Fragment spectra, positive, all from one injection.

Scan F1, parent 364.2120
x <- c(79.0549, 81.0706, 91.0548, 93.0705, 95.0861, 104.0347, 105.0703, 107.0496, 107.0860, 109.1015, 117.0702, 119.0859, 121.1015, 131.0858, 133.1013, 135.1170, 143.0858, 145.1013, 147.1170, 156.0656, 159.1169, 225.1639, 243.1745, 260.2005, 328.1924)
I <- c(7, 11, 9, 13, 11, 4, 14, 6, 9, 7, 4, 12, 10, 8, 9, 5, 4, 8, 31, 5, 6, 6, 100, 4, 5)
ann <- c("C6H7+", "C6H9+", "C7H7+", "C7H9+", "C7H11+", "C3H6NO3+", "C8H9+", "C7H7O+", "C8H11+", "C8H13+", "C9H9+", "C9H11+", "C9H13+", "C10H11+", "C10H13+", "C10H15+", "C11H11+", "C11H13+", "C11H15+", "C7H10NO3+", "C12H15+", "C17H21+", "C17H23O+", "C17H26NO+", "C20H26NO3+ (loss of 2 H2O)")
Which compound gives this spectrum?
Composition C20H30NO5+; not identified further. Confidence 1.00. Observed at 576 s.

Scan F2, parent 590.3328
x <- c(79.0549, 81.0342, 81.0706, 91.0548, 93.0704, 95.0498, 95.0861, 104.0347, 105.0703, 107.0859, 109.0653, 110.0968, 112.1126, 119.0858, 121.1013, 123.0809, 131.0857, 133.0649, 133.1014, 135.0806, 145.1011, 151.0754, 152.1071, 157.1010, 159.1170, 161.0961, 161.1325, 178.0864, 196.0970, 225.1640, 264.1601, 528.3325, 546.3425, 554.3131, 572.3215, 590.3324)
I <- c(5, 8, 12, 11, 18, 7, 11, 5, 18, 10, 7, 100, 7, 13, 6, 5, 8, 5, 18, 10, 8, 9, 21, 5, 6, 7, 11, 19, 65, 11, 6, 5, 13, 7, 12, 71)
ann <- c("C6H7+", "C5H5O+", "C6H9+", "C7H7+", "C7H9+", "C6H7O+", "C7H11+", "C3H6NO3+", "C8H9+", "C8H11+", "C7H9O+", "C7H12N+", "C7H14N+", "C9H11+", "C9H13+", "C8H11O+", "C10H11+", "C9H9O+", "C10H13+", "C9H11O+", "C11H13+", "C9H11O2+", "C9H14NO+", "C12H13+", "C12H15+", "C11H13O+", "C12H17+", "C10H12NO2+", "C10H14NO3+", "C17H21+", "C15H22NO3+", "C31H46NO6+ (loss of CH2O3)", "C31H48NO7+ (loss of CO2)", "C32H44NO7+ (loss of 2 H2O)", "C32H46NO8+ (loss of H2O)", "precursor")
Identity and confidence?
Ion C32H48NO9+; neutral C32H47NO9, RDBE 10; structure open. Observed at 577 s.

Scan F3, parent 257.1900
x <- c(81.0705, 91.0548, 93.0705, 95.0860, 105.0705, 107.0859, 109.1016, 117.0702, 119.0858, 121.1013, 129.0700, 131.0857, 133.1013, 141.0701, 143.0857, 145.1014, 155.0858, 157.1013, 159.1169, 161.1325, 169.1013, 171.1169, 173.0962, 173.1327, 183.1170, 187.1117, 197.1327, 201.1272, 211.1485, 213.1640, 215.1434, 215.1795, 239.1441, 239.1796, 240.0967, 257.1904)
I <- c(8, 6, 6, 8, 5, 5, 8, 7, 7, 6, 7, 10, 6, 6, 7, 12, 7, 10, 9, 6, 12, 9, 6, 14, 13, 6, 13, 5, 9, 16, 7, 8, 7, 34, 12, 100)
ann <- c("C6H9+", "C7H7+", "C7H9+", "C7H11+", "C8H9+", "C8H11+", "C8H13+", "C9H9+", "C9H11+", "C9H13+", "C10H9+", "C10H11+", "C10H13+", "C11H9+", "C11H11+", "C11H13+", "C12H11+", "C12H13+", "C12H15+ (loss of C6H10O)", "C12H17+ (loss of C6H8O)", "C13H13+ (loss of C5H12O)", "C13H15+ (loss of C5H10O)", "C12H13O+ (loss of C6H12)", "C13H17+ (loss of C5H8O)", "C14H15+ (loss of C4H10O)", "C13H15O+ (loss of C5H10)", "C15H17+ (loss of C3H8O)", "C14H17O+ (loss of C4H8)", "C16H19+ (loss of C2H6O)", "C16H21+ (loss of C2H4O)", "C15H19O+ (loss of C3H6)", "C16H23+ (loss of C2H2O)", NA, "C18H23+ (loss of H2O)", NA, "precursor")
Identity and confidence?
Composition C18H25O+; not identified further. Confidence 1.00. Observed at 578 s.

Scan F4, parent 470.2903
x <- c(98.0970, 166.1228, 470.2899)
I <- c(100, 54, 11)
ann <- c("C6H12N+", "C10H16NO+", "precursor")
What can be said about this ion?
Best ion formula, uncertain: C28H40NO5+. Confidence 0.58. Observed at 579 s.

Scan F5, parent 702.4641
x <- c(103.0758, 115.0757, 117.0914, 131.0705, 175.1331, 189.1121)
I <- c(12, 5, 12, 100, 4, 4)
ann <- c("C5H11O2+", "C6H11O2+", "C6H13O2+", "C6H11O3+", "C9H19O3+", "C9H17O4+")
What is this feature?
C33H68NO14+; most likely C33H64O14 as [M+NH4]+. No structure assigned. Likely class: Carboxylic acids and derivatives. Confidence 0.90. Observed at 580 s.

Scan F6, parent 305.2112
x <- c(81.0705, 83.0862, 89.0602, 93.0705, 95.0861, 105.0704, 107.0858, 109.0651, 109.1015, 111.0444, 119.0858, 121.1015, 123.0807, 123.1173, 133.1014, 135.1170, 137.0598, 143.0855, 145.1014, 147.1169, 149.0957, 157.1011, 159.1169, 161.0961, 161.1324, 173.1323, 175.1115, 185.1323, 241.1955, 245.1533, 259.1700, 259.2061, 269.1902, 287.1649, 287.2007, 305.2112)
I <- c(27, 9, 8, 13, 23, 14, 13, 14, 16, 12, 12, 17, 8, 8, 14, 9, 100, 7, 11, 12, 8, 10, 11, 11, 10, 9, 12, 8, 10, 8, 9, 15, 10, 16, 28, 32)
ann <- c("C6H9+", "C6H11+", NA, "C7H9+", "C7H11+", "C8H9+", "C8H11+", "C7H9O+", "C8H13+", "C6H7O2+", "C9H11+", "C9H13+", "C8H11O+", "C9H15+", "C10H13+", "C10H15+", "C8H9O2+", "C11H11+", "C11H13+", "C11H15+", "C10H13O+", "C12H13+", "C12H15+", "C11H13O+", "C12H17+", "C13H17+", "C12H15O+", "C14H17+", "C18H25+ (loss of CH2O2 + H2O)", "C16H21O2+ (loss of C3H8O)", "C17H23O2+ (loss of C2H6O)", "C18H27O+ (loss of CH2O2)", "C19H25O+ (loss of 2 H2O)", NA, "C19H27O2+ (loss of H2O)", "precursor")
Which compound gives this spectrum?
Composition C19H29O3+; not identified further. Confidence 0.98. Observed at 581 s.

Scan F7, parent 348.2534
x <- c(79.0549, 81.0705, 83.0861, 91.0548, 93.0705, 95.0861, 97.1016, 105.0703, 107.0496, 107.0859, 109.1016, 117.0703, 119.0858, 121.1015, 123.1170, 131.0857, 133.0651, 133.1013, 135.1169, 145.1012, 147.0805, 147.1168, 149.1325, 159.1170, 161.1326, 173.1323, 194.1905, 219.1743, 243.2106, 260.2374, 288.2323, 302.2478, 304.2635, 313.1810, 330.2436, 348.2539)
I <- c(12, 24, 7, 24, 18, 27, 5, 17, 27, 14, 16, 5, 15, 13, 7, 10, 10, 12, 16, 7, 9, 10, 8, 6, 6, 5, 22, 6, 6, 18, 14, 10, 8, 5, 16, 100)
ann <- c("C6H7+", "C6H9+", "C6H11+", "C7H7+", "C7H9+", "C7H11+", "C7H13+", "C8H9+", "C7H7O+", "C8H11+", "C8H13+", "C9H9+", "C9H11+", "C9H13+", "C9H15+", "C10H11+", "C9H9O+", "C10H13+", "C10H15+", "C11H13+", "C10H11O+", "C11H15+", "C11H17+", "C12H15+", "C12H17+", "C13H17+", "C13H24N+", "C15H23O+", "C18H27+", "C18H30N+ (loss of C3H4O3)", "C19H30NO+ (loss of C2H4O2)", "C20H32NO+ (loss of CH2O2)", "C20H34NO+ (loss of CO2)", NA, "C21H32NO2+ (loss of H2O)", "precursor")
Which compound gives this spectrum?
Composition C21H34NO3+; not identified further. Confidence 1.00. Observed at 581 s.

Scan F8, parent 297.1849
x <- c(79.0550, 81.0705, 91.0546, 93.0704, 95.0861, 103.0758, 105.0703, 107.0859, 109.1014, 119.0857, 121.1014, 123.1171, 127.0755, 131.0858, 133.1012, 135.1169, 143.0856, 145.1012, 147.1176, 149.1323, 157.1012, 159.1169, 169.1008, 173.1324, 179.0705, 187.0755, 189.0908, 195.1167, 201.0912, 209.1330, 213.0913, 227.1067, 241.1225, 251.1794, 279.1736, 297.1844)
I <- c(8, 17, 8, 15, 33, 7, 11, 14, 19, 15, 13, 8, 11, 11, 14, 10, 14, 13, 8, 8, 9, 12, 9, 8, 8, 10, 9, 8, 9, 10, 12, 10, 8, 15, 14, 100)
ann <- c("C6H7+", "C6H9+", "C7H7+", "C7H9+", "C7H11+", "C5H11O2+", "C8H9+", "C8H11+", "C8H13+", "C9H11+", "C9H13+", "C9H15+", "C7H11O2+", "C10H11+", "C10H13+", "C10H15+", "C11H11+", "C11H13+", "C11H15+", "C11H17+", "C12H13+", "C12H15+", "C13H13+", "C13H17+", NA, "C12H11O2+", "C12H13O2+", "C15H15+", "C13H13O2+ (loss of C7H12)", "C16H17+ (loss of C4H8O2)", "C14H13O2+ (loss of C6H12)", "C15H15O2+ (loss of C5H10)", "C16H17O2+ (loss of C4H8)", "C19H23+ (loss of CH2O2)", NA, "precursor")
What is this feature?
Composition C20H25O2+; not identified further. Confidence 0.99. Observed at 584 s.

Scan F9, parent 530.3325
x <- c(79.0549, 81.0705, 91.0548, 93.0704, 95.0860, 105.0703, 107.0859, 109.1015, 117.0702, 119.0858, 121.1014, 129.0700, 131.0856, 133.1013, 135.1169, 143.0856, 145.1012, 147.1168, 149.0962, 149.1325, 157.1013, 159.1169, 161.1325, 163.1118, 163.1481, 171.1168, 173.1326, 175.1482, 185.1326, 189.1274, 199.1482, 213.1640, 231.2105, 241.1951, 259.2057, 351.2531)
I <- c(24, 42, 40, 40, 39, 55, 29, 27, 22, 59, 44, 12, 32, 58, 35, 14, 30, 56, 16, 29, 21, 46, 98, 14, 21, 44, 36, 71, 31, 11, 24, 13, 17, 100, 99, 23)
ann <- c("C6H7+", "C6H9+", "C7H7+", "C7H9+", "C7H11+", "C8H9+", "C8H11+", "C8H13+", "C9H9+", "C9H11+", "C9H13+", "C10H9+", "C10H11+", "C10H13+", "C10H15+", "C11H11+", "C11H13+", "C11H15+", "C10H13O+", "C11H17+", "C12H13+", "C12H15+", "C12H17+", "C11H15O+", "C12H19+", "C13H15+", "C13H17+", "C13H19+", "C14H17+", "C13H17O+", "C15H19+", "C16H21+", "C17H27+", "C18H25+", "C18H27O+", "C21H35O4+")
Annotation?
C27H48NO9+; most likely C27H44O9 as [M+NH4]+. No structure assigned. Confidence 0.97. Observed at 587 s.

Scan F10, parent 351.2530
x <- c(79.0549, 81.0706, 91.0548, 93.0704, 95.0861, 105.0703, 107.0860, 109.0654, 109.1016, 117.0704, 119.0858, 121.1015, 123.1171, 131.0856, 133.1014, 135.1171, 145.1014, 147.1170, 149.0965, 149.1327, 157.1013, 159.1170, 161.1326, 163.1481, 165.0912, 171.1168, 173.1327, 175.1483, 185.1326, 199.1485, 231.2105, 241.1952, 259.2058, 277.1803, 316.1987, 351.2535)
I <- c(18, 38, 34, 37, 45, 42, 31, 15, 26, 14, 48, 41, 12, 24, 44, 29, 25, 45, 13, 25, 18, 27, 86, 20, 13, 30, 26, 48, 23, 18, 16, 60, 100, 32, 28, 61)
ann <- c("C6H7+", "C6H9+", "C7H7+", "C7H9+", "C7H11+", "C8H9+", "C8H11+", "C7H9O+", "C8H13+", "C9H9+", "C9H11+", "C9H13+", "C9H15+", "C10H11+", "C10H13+", "C10H15+", "C11H13+", "C11H15+", "C10H13O+", "C11H17+", "C12H13+", "C12H15+", "C12H17+", "C12H19+", "C10H13O2+", "C13H15+", "C13H17+", "C13H19+", "C14H17+", NA, "C17H27+", "C18H25+", "C18H27O+ (loss of C3H8O3)", "C17H25O3+ (loss of C4H10O)", NA, "precursor")
Best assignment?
Composition C21H35O4+; not identified further. Confidence 1.00. Observed at 587 s.

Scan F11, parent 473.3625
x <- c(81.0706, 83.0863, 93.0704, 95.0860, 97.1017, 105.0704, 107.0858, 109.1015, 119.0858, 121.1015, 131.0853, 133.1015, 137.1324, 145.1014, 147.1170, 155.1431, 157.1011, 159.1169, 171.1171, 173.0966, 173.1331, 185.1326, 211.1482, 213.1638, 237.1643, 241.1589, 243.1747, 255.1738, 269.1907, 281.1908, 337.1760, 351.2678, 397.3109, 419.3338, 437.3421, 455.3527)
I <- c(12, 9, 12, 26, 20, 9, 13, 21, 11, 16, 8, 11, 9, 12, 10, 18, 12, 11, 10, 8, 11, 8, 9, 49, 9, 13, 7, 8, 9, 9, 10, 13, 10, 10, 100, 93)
ann <- c("C6H9+", "C6H11+", "C7H9+", "C7H11+", "C7H13+", "C8H9+", "C8H11+", "C8H13+", "C9H11+", "C9H13+", "C10H11+", "C10H13+", "C10H17+", "C11H13+", "C11H15+", "C10H19O+", "C12H13+", "C12H15+", "C13H15+", "C12H13O+", "C13H17+", "C14H17+", "C16H19+", "C16H21+", "C18H21+", "C17H21O+", "C17H23O+", NA, "C19H25O+", NA, NA, NA, "C27H41O2+ (loss of C3H8O2)", NA, "C30H45O2+ (loss of 2 H2O)", "C30H47O3+ (loss of H2O)")
What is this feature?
Composition C30H49O4+; not identified further. Confidence 1.00. Observed at 591 s.

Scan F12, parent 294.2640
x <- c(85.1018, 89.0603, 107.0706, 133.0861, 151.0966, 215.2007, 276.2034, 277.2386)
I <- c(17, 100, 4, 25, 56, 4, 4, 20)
ann <- c("C6H13+", NA, "C4H11O3+", NA, "C6H15O4+", "C13H27O2+ (loss of C2H9NO2)", NA, "C15H33O4+ (loss of NH3)")
Which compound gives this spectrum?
C15H36NO4+; most likely C15H32O4 as [M+NH4]+. No structure assigned. Likely class: Organooxygen compounds. Confidence 0.98. Observed at 594 s.
Structure candidates for C15H32O4 [M+NH4]+, most likely first: 2-[2-(2-nonoxyethoxy)ethoxy]ethanol, CCCCCCCCCOCCOCCOCCO 0.45; 2-[2-[2-(7-methyloctoxy)ethoxy]ethoxy]ethanol, CC(C)CCCCCCOCCOCCOCCO 0.04; something else 0.51

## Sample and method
Source given for the study: environmental samples
Acquired on: Q Exactive
Preparation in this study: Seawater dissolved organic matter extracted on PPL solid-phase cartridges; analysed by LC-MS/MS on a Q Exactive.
Sample metadata: material: seawater dissolved organic matter (PPL extract); setting: coastal survey (SMART); extract: PPL solid phase extraction
Study: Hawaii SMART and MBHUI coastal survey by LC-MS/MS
Keywords: DOM, Hawaii, Non-targeted LC-MS/MS
